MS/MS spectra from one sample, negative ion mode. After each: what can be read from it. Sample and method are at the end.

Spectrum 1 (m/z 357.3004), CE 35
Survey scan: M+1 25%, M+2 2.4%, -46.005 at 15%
283.2636 999 (C18H35O2- (C3H6O2 lost))
Call: The ion is C21H41O4-. RT = 90 s

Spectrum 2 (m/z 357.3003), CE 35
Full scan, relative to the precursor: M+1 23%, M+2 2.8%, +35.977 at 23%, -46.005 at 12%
283.2636 999 (C18H35O2- (C3H6O2 lost))
Call: The ion is C21H41O4-. RT = 115 s

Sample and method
Sample origin: Mus musculus
Acquired on: Thermo Q Exactive Orbitrap
This injection: treatment: 13C-glucose infusion of dam for 3 hours; health: normal pregnancy (euglycemic); time: embryonic day 10; genotype: wild type dam; material: fetal brain; chromatography: HILIC; SeQuant ZIC-HILIC (150 x 2.1mm,5um)
Dataset: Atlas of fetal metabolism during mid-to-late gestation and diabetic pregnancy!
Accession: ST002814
